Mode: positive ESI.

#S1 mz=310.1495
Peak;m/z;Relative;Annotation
1;83.0497;14.8;C5H7O+
2;84.0451;17.0;C4H6NO+
3;84.0814;18.5;C5H10N+
4;85.0291;19.8;C4H5O2+
5;87.0447;24.9;C4H7O2+
6;95.0497;17.6;C6H7O+
7;97.0290;18.6;C5H5O2+
8;98.0606;16.2;C5H8NO+
9;99.0446;13.2;C5H7O2+
10;111.0446;20.5;C6H7O2+
11;113.0602;17.2;C6H9O2+
12;116.0710;18.5;C5H10NO2+
13;130.0865;51.1;C6H12NO2+
14;146.0813;25.9;C6H12NO3+
15;155.0342;14.5;C7H7O4+
16;164.0921;16.1;C6H14NO4+
17;165.0543;14.5;C9H9O3+
18;260.1132;18.5;C11H18NO6+ loss of CH6O2
19;274.1289;29.6;C12H20NO6+ loss of 2 H2O
20;278.1232;16.4;
21;292.1393;100.0;C12H22NO7+ loss of H2O
22;310.1495;65.9;precursor
Annotation: Likely formula C12H23NO8 ([M+H]+, ion C12H24NO8+). Confidence 0.94. Retention time: 51 s.

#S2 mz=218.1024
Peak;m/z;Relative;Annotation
1;83.0498;12.7;C5H7O+
2;84.0450;50.0;C4H6NO+
3;85.0290;30.6;C4H5O2+
4;96.0449;18.3;C5H6NO+
5;97.0290;15.8;C5H5O2+
6;98.0606;40.0;C5H8NO+
7;99.0448;13.8;C5H7O2+
8;111.0444;23.4;C6H7O2+
9;112.0760;14.5;C6H10NO+
10;113.0599;11.8;C6H9O2+
11;114.0554;12.1;C5H8NO2+
12;126.0552;100.0;C6H8NO2+ loss of C3H8O3
13;138.0550;99.1;C7H8NO2+ loss of C2H8O3
14;140.0705;44.2;C7H10NO2+ loss of C2H6O3
15;141.0550;12.5;C7H9O3+ loss of C2H7NO2
16;144.0656;16.5;C6H10NO3+ loss of C3H6O2
17;158.0814;32.2;C7H12NO3+ loss of C2H4O2
18;168.0655;32.6;C8H10NO3+ loss of CH6O2
19;182.0813;24.2;C9H12NO3+ loss of 2 H2O
20;186.0755;11.9;
21;200.0921;24.3;C9H14NO4+ loss of H2O
22;218.1009;35.6;precursor
Annotation: Ion formula C9H16NO5+; adduct and structure open. Confidence 1.00. Retention time: 52 s.

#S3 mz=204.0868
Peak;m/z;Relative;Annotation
1;83.0498;9.8;C5H7O+
2;84.0450;68.2;C4H6NO+
3;85.0290;6.8;C4H5O2+
4;96.0448;6.1;C5H6NO+
5;97.0290;5.8;C5H5O2+
6;98.0605;16.1;C5H8NO+
7;99.0446;7.5;C5H7O2+
8;104.0347;7.6;C3H6NO3+
9;111.0444;8.0;C6H7O2+ loss of C2H7NO3
10;114.0553;5.7;C5H8NO2+ loss of C3H6O3
11;116.0709;5.9;C5H10NO2+ loss of C3H4O3
12;126.0552;100.0;C6H8NO2+ loss of C2H6O3
13;127.0393;5.0;C6H7O3+ loss of C2H7NO2
14;138.0551;40.5;C7H8NO2+ loss of CH6O3
15;144.0657;26.1;C6H10NO3+ loss of C2H4O2
16;158.0820;4.7;C7H12NO3+ loss of CH2O2
17;162.0763;12.8;C6H12NO4+ loss of C2H2O
18;168.0656;10.7;C8H10NO3+ loss of 2 H2O
19;168.1020;4.6;
20;186.0766;11.8;C8H12NO4+ loss of H2O
21;186.1128;4.4;
22;204.0861;13.0;precursor
Annotation: Ion formula C8H14NO5+; adduct and structure open. Confidence 1.00. Retention time: 52 s.

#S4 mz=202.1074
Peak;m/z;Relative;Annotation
1;82.0658;16.1;C5H8N+
2;83.0498;37.8;C5H7O+
3;84.0451;42.9;C4H6NO+
4;86.0607;26.9;C4H8NO+
5;97.0653;29.2;C6H9O+
6;98.0606;68.5;C5H8NO+
7;99.0446;46.2;C5H7O2+
8;100.0761;25.8;C5H10NO+
9;110.0605;54.9;C6H8NO+ loss of C3H8O3
10;111.0445;52.8;C6H7O2+ loss of C3H9NO2
11;112.0763;13.4;C6H10NO+ loss of C3H6O3
12;124.0761;24.4;C7H10NO+ loss of C2H6O3
13;125.0599;43.4;C7H9O2+ loss of C2H7NO2
14;126.0552;26.0;C6H8NO2+ loss of C3H8O2
15;128.0708;100.0;C6H10NO2+ loss of C3H6O2
16;140.0706;56.4;C7H10NO2+ loss of C2H6O2
17;142.0865;67.4;C7H12NO2+ loss of C2H4O2
18;152.0707;32.2;C8H10NO2+ loss of CH6O2
19;166.0863;18.6;C9H12NO2+ loss of 2 H2O
20;170.0813;37.8;C8H12NO3+ loss of CH4O
21;184.0971;20.6;C9H14NO3+ loss of H2O
22;202.1077;88.0;precursor
Annotation: Ion formula C9H16NO4+; adduct and structure open. Confidence 1.00. Retention time: 52 s.

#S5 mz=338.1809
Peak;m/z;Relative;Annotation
1;83.0498;10.8;C5H7O+
2;85.0290;18.2;C4H5O2+
3;88.0764;40.3;C4H10NO+
4;97.0290;12.8;C5H5O2+
5;98.0607;24.5;C5H8NO+
6;99.0447;12.1;C5H7O2+
7;100.0761;10.5;C5H10NO+
8;101.0602;22.5;C5H9O2+
9;111.0445;10.7;C6H7O2+
10;112.0761;25.2;C6H10NO+
11;114.0917;10.5;C6H12NO+
12;118.0867;29.9;C5H12NO2+
13;129.0549;32.0;C6H9O3+
14;132.1021;19.3;C6H14NO2+
15;139.0393;13.6;C7H7O3+
16;142.0865;26.3;C7H12NO2+
17;160.0970;100.0;C7H14NO3+
18;174.1127;36.7;C8H16NO3+
19;303.1013;9.8;
20;320.1169;19.0;
21;320.1674;18.5;
22;321.1042;20.0;
Annotation: Ion formula C14H28NO8+; adduct and structure open. Confidence 0.99. Retention time: 52 s.

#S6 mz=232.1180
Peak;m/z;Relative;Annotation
1;83.0498;40.1;C5H7O+
2;84.0450;57.9;C4H6NO+
3;85.0291;76.5;C4H5O2+
4;95.0496;100.0;C6H7O+
5;98.0605;46.5;C5H8NO+
6;110.0605;32.8;C6H8NO+
7;111.0444;62.3;C6H7O2+
8;125.0598;33.5;C7H9O2+
9;126.0552;76.6;C6H8NO2+
10;128.0709;41.9;C6H10NO2+
11;137.0598;29.7;C8H9O2+ loss of C2H9NO3
12;138.0548;33.7;C7H8NO2+ loss of C3H10O3
13;140.0707;50.3;C7H10NO2+ loss of C3H8O3
14;152.0708;50.7;C8H10NO2+ loss of C2H8O3
15;154.0860;31.7;C8H12NO2+ loss of C2H6O3
16;155.0703;73.6;C8H11O3+ loss of C2H7NO2
17;158.0812;25.9;C7H12NO3+ loss of C3H6O2
18;172.0972;30.9;C8H14NO3+ loss of C2H4O2
19;182.0815;38.0;C9H12NO3+ loss of CH6O2
20;196.0969;24.3;C10H14NO3+ loss of 2 H2O
21;214.1069;78.0;
22;232.1154;69.5;
Annotation: Ion formula C10H18NO5+; adduct and structure open. Confidence 1.00. Retention time: 53 s.

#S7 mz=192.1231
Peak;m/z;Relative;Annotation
1;75.0445;17.7;C3H7O2+
2;83.0494;19.2;C5H7O+
3;84.0450;35.9;C4H6NO+
4;85.0291;45.2;C4H5O2+
5;86.0606;43.4;C4H8NO+
6;88.0762;23.5;C4H10NO+
7;97.0655;33.8;C6H9O+ loss of C2H9NO3
8;98.0606;65.6;C5H8NO+ loss of C3H10O3
9;99.0446;87.8;C5H7O2+ loss of C3H11NO2
10;100.0762;41.1;C5H10NO+ loss of C3H8O3
11;101.0603;42.6;C5H9O2+ loss of C3H9NO2
12;111.0443;28.1;C6H7O2+ loss of C2H11NO2
13;113.0602;25.1;C6H9O2+ loss of C2H9NO2
14;114.0913;17.4;C6H12NO+ loss of C2H6O3
15;118.0867;69.0;C5H12NO2+ loss of C3H6O2
16;119.0495;51.9;
17;142.0863;26.4;C7H12NO2+ loss of CH6O2
18;143.0706;28.5;C7H11O3+ loss of CH7NO
19;157.0496;28.6;
20;160.0970;100.0;C7H14NO3+ loss of CH4O
21;174.1131;68.6;C8H16NO3+ loss of H2O
22;192.1218;43.4;precursor
Annotation: Ion formula C8H18NO4+; adduct and structure open. Likely class: Organooxygen compounds. Confidence 1.00. Retention time: 53 s.

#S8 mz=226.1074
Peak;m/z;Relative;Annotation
1;81.0342;12.4;C5H5O+
2;84.0815;13.1;C5H10N+
3;85.0290;33.7;C4H5O2+
4;87.0447;20.1;C4H7O2+
5;89.0604;22.5;C4H9O2+
6;97.0289;17.2;C5H5O2+
7;99.0446;39.9;C5H7O2+
8;103.0758;33.5;C5H11O2+
9;109.0285;12.7;C6H5O2+
10;111.0447;10.8;C6H7O2+
11;113.0602;17.5;C6H9O2+
12;124.0396;33.4;C6H6NO2+
13;127.0393;46.5;C6H7O3+ loss of C5H9NO
14;129.0551;13.7;C6H9O3+ loss of C5H7NO
15;141.0549;20.0;C7H9O3+ loss of C4H7NO
16;159.0653;48.4;C7H11O4+ loss of C4H5N
17;177.0759;12.4;
18;191.0919;12.3;
19;208.0599;15.5;
20;208.0955;12.1;
21;208.1324;12.4;
22;226.1070;100.0;precursor
Annotation: Level 4: C11H15NO4 | [M+H]+. Retention time: 54 s.

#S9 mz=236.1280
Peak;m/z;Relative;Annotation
1;84.0450;5.0;C4H6NO+
2;95.0495;3.7;C6H7O+
3;98.0608;4.0;C5H8NO+
4;99.0446;3.0;C5H7O2+
5;118.0504;4.0;C4H8NO3+
6;126.0552;14.3;C6H8NO2+
7;138.0552;3.1;C7H8NO2+ loss of C6H10O
8;141.0548;3.6;C7H9O3+ loss of C6H9N
9;144.0657;3.2;C6H10NO3+ loss of C7H8
10;158.0812;4.7;C7H12NO3+ loss of C6H6
11;168.0663;3.9;C8H10NO3+ loss of C5H8
12;176.1073;4.1;C11H14NO+ loss of C2H4O2
13;186.0754;3.1;
14;190.0858;4.2;
15;190.1224;3.4;C12H16NO+ loss of CH2O2
16;194.1020;2.9;
17;201.0759;8.7;
18;204.0868;3.4;
19;218.0842;5.0;
20;218.1016;2.9;
21;218.1198;7.1;
22;236.1284;100.0;precursor
Annotation: Ion formula C13H18NO3+; adduct and structure open. Confidence 1.00. Retention time: 55 s.

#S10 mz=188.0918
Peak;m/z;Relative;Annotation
1;82.0658;6.0;C5H8N+
2;83.0498;18.8;C5H7O+
3;84.0450;100.0;C4H6NO+
4;85.0290;25.1;C4H5O2+
5;86.0606;9.7;C4H8NO+
6;98.0606;5.8;C5H8NO+ loss of C3H6O3
7;98.0971;3.8;
8;100.0764;8.3;C5H10NO+ loss of C3H4O3
9;110.0605;11.9;C6H8NO+ loss of C2H6O3
10;111.0445;29.8;C6H7O2+ loss of C2H7NO2
11;112.0760;3.5;
12;114.0554;7.8;C5H8NO2+ loss of C3H6O2
13;126.0553;70.6;C6H8NO2+ loss of C2H6O2
14;128.0709;47.6;C6H10NO2+ loss of C2H4O2
15;129.0549;9.9;C6H9O3+ loss of C2H5NO
16;140.0706;5.3;C7H10NO2+ loss of CH4O2
17;142.0866;4.7;C7H12NO2+ loss of CH2O2
18;146.0813;13.6;C6H12NO3+ loss of C2H2O
19;152.0707;8.5;C8H10NO2+ loss of 2 H2O
20;156.0656;4.4;C7H10NO3+ loss of CH4O
21;170.0815;17.3;C8H12NO3+ loss of H2O
22;188.0921;21.8;precursor
Annotation: Ion formula C8H14NO4+; adduct and structure open. Likely class: Organooxygen compounds. Confidence 1.00. Retention time: 56 s.

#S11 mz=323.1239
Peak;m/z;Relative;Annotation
1;85.0291;5.1;C4H5O2+
2;87.0447;3.2;C4H7O2+
3;99.0447;3.7;C5H7O2+
4;111.0446;5.2;C6H7O2+
5;188.1081;3.6;C12H14NO+
6;189.0909;3.5;C12H13O2+
7;231.1125;3.8;
8;259.1072;6.0;
9;260.0928;4.5;C14H14NO4+ loss of CH5NO2
10;261.1242;8.1;C14H17N2O3+ loss of CH2O3
11;263.1018;5.9;
12;277.1175;12.6;
13;278.1041;4.1;C14H16NO5+ loss of CH3NO
14;279.1348;3.5;C14H19N2O4+ loss of CO2
15;287.1029;7.3;C15H15N2O4+ loss of 2 H2O
16;288.0888;3.4;
17;291.0985;3.3;C14H15N2O5+ loss of CH4O
18;305.0757;5.5;
19;305.1136;27.2;C15H17N2O5+ loss of H2O
20;305.1482;7.7;
21;306.0995;8.1;
22;323.1249;100.0;precursor
Annotation: Ion formula C15H19N2O6+; adduct and structure open. Confidence 0.99. Retention time: 57 s.

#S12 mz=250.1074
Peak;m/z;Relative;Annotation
1;83.0498;2.1;C5H7O+
2;98.0605;2.8;C5H8NO+
3;110.0606;2.3;C6H8NO+
4;111.0445;3.4;C6H7O2+
5;124.0759;4.9;C7H10NO+
6;126.0551;3.5;C6H8NO2+
7;128.0707;3.6;C6H10NO2+
8;133.0651;2.4;C9H9O+
9;138.0552;2.3;C7H8NO2+
10;140.0708;4.8;C7H10NO2+
11;151.0757;3.1;C9H11O2+ loss of C4H5NO2
12;179.0706;2.2;C10H11O3+ loss of C3H5NO
13;190.0857;3.0;
14;197.0806;2.9;C10H13O4+ loss of C3H3N
15;200.0922;2.8;C9H14NO4+ loss of C4H2
16;204.1019;8.4;C12H14NO2+ loss of CH2O2
17;206.1178;2.1;C12H16NO2+ loss of CO2
18;218.1022;2.2;
19;232.0974;11.3;C13H14NO3+ loss of H2O
20;232.1168;4.4;
21;232.1350;2.5;
22;250.1080;100.0;precursor
Annotation: Ion formula C13H16NO4+; adduct and structure open. Confidence 0.99. Retention time: 58 s.

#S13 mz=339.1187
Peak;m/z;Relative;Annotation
1;97.0289;6.8;C5H5O2+
2;124.0762;7.5;C7H10NO+
3;136.0761;6.8;C8H10NO+
4;187.0757;7.9;C12H11O2+
5;204.1023;7.9;C12H14NO2+
6;232.0979;8.6;C13H14NO3+
7;248.0922;7.2;C13H14NO4+ loss of C2H5NO3
8;249.1245;6.5;C13H17N2O3+ loss of C2H2O4
9;275.1011;15.5;C11H17NO7+•
10;276.0886;7.2;
11;277.1185;11.2;C14H17N2O4+ loss of CH2O3
12;293.1134;21.2;C14H17N2O5+ loss of CH2O2
13;293.1490;6.6;
14;294.0977;8.0;C14H16NO6+ loss of CH3NO
15;303.0977;20.7;C15H15N2O5+ loss of 2 H2O
16;303.1330;8.9;
17;321.0704;7.4;
18;321.1085;62.5;C15H17N2O6+ loss of H2O
19;321.1450;19.9;
20;322.0911;14.4;
21;322.1345;11.6;
22;339.1189;100.0;precursor
Annotation: Likely formula C15H18N2O7 ([M+H]+, ion C15H19N2O7+). Confidence 0.85. Retention time: 59 s.

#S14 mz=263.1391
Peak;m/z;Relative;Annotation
1;83.0496;1.7;C5H7O+
2;95.0498;2.1;C6H7O+
3;110.0608;1.7;C6H8NO+
4;111.0445;2.0;C6H7O2+
5;120.0813;2.2;C8H10N+
6;133.1014;1.7;C10H13+
7;138.0555;1.7;C7H8NO2+
8;159.1169;1.9;C12H15+
9;161.0718;2.0;C9H9N2O+
10;162.0411;2.4;
11;174.0918;1.8;C11H12NO+ loss of C3H7NO2
12;204.1030;2.0;C12H14NO2+ loss of C2H5NO
13;217.0986;2.6;C12H13N2O2+ loss of C2H6O
14;217.1363;1.7;
15;218.0821;1.6;C12H12NO3+ loss of C2H7N
16;218.1192;3.4;C13H16NO2+ loss of CH3NO
17;219.1143;2.5;C12H15N2O2+ loss of C2H4O
18;219.1499;2.2;C13H19N2O+ loss of CO2
19;245.0941;7.5;
20;245.1301;9.1;C14H17N2O2+ loss of H2O
21;246.1129;6.8;C14H16NO3+ loss of NH3
22;263.1405;100.0;precursor
Annotation: Ion formula C14H19N2O3+; adduct and structure open. Confidence 0.97. Retention time: 60 s.
Structure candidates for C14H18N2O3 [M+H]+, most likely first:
0.27 Prolylyphenylalanine, O=C(O)C(Cc1ccccc1)NC(=O)C1CCCN1
0.73 none of these

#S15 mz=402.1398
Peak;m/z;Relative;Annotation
1;203.0709;16.9;C12H11O3+
2;229.0860;21.9;C14H13O3+
3;231.1021;21.2;C14H15O3+
4;257.0811;23.0;C15H13O4+
5;259.0967;24.6;C15H15O4+
6;261.0767;19.8;C14H13O5+
7;275.0919;34.3;C15H15O5+
8;285.0758;15.9;C16H13O5+
9;293.1022;20.1;C15H17O6+
10;303.0868;53.0;C16H15O6+ loss of CH9NO4
11;303.1231;20.1;
12;321.0605;22.7;
13;321.0973;74.6;C16H17O7+ loss of CH7NO3
14;331.0815;16.6;C17H15O7+ loss of H9NO3
15;339.1085;44.3;C16H19O8+ loss of CH5NO2
16;349.0545;17.5;
17;349.0927;86.6;C17H17O8+ loss of 2 H2O + NH3
18;349.1295;16.9;
19;367.0656;27.1;
20;367.1041;100.0;C17H19O9+ loss of H2O + NH3
21;385.0761;16.7;
22;385.1154;45.0;
Annotation: Likely formula C17H20O10 ([M+NH4]+, ion C17H24NO10+). Confidence 0.96. Retention time: 62 s.

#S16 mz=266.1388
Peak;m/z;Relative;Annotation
1;111.0447;2.4;C6H7O2+
2;113.0237;2.0;C5H5O3+
3;127.0396;1.8;C6H7O3+
4;139.0394;2.5;C7H7O3+
5;162.0224;2.1;
6;178.0866;2.0;C10H12NO2+ loss of C4H8O2
7;180.1025;2.0;C10H14NO2+ loss of C4H6O2
8;192.1027;1.9;C11H14NO2+ loss of C3H6O2
9;199.0605;1.6;
10;202.0868;2.1;C12H12NO2+ loss of C2H8O2
11;202.1227;1.6;C13H16NO+ loss of CH2O2 + H2O
12;204.1030;1.7;C12H14NO2+ loss of C2H6O2
13;206.1181;2.6;C12H16NO2+ loss of C2H4O2
14;213.0761;1.8;
15;220.0969;3.2;C12H14NO3+ loss of C2H6O
16;220.1324;4.1;
17;231.0856;1.6;
18;248.0562;1.6;
19;248.0894;5.3;
20;248.1285;8.9;C14H18NO3+ loss of H2O
21;249.1241;2.4;
22;266.1397;100.0;precursor
Annotation: Ion formula C14H20NO4+; adduct and structure open. Confidence 1.00. Retention time: 63 s.

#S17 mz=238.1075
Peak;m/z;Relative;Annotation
1;83.0498;3.8;
2;99.0447;7.0;C5H7O2+
3;111.0447;3.5;
4;129.0548;3.2;
5;143.0705;3.9;
6;147.0476;4.4;
7;153.0550;4.3;C8H9O3+ loss of C4H7NO
8;160.0759;3.9;
9;171.0655;8.3;C8H11O4+ loss of C4H5N
10;178.0864;100.0;C10H12NO2+ loss of C2H4O2
11;192.1017;5.4;C11H14NO2+ loss of CH2O2
12;203.0921;3.5;
13;220.0965;10.0;
14;238.1076;89.4;precursor
Annotation: Likely formula C12H15NO4 ([M+H]+, ion C12H16NO4+). Confidence 0.90. Retention time: 64 s.

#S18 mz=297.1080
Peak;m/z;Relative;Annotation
1;119.0857;8.7;C9H11+
2;145.1012;8.8;C11H13+
3;162.0914;10.1;C10H12NO+
4;163.0753;9.2;C10H11O2+
5;164.0707;8.7;C9H10NO2+
6;190.0863;12.3;C11H12NO2+
7;207.1134;8.6;C11H15N2O2+ loss of C2H2O4
8;217.1048;22.3;
9;233.0927;10.2;C12H13N2O3+ loss of CH2O2 + H2O
10;234.0768;12.4;C12H12NO4+ loss of CH5NO2
11;235.1070;20.9;
12;237.0869;10.2;C11H13N2O4+ loss of C2H4O2
13;237.1231;9.5;
14;251.1026;28.7;C12H15N2O4+ loss of CH2O2
15;261.0904;17.4;
16;261.1231;17.4;
17;262.0716;10.0;C13H12NO5+ loss of H2O + NH3
18;279.0978;74.6;C13H15N2O5+ loss of H2O
19;279.1339;41.9;
20;280.0825;13.9;C13H14NO6+ loss of NH3
21;280.1210;14.8;
22;297.1090;100.0;precursor
Annotation: Ion formula C13H17N2O6+; adduct and structure open. Confidence 1.00. Retention time: 65 s.

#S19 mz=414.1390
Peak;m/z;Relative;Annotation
1;111.0446;18.9;C6H7O2+
2;229.0849;14.6;
3;243.1025;18.5;C15H15O3+
4;245.0816;17.4;C14H13O4+
5;287.0922;24.3;C16H15O5+
6;305.1051;19.6;
7;315.0879;40.7;C17H15O6+ loss of CH9NO4
8;315.1230;15.1;
9;333.0594;16.0;
10;333.0987;44.7;C17H17O7+ loss of CH7NO3
11;343.0816;17.7;C18H15O7+ loss of H9NO3
12;351.0709;18.9;
13;351.1089;47.1;C17H19O8+ loss of CH5NO2
14;361.0915;52.5;
15;361.1301;20.6;
16;378.1226;15.4;
17;379.0651;26.4;
18;379.1035;100.0;C18H19O9+ loss of H2O + NH3
19;396.0916;21.1;
20;396.1325;20.1;
21;397.1169;78.1;
22;414.1385;18.3;precursor
Annotation: Likely formula C18H20O10 ([M+NH4]+, ion C18H24NO10+). Confidence 0.97. Retention time: 73 s.

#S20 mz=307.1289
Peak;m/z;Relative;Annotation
1;83.0498;1.7;C5H7O+
2;95.0495;1.7;C6H7O+
3;119.0855;1.7;C9H11+
4;124.0762;2.3;C7H10NO+
5;152.0705;1.8;C8H10NO2+
6;159.1175;2.0;C12H15+
7;161.0960;1.9;C11H13O+
8;244.0966;2.0;
9;245.1290;3.7;C14H17N2O2+ loss of CH2O3
10;247.1083;2.7;C13H15N2O3+ loss of C2H4O2
11;261.0857;2.3;
12;261.1234;4.5;C14H17N2O3+ loss of CH2O2
13;262.1055;1.8;
14;263.1389;4.1;C14H19N2O3+ loss of CO2
15;263.1765;2.3;
16;271.1077;2.7;C15H15N2O3+ loss of 2 H2O
17;279.1346;2.0;C14H19N2O4+ loss of CO
18;289.0817;3.9;
19;289.1185;16.0;C15H17N2O4+ loss of H2O
20;289.1509;2.4;
21;290.1018;2.5;
22;307.1298;100.0;precursor
Annotation: Ion formula C15H19N2O5+; adduct and structure open. Confidence 1.00. Retention time: 74 s.

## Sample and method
Source given for the study: environmental samples
Mass spectrometer: Q Exactive
Preparation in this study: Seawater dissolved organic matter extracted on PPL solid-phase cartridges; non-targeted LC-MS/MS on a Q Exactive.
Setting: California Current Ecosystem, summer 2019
Extract: PPL solid-phase extraction
Material: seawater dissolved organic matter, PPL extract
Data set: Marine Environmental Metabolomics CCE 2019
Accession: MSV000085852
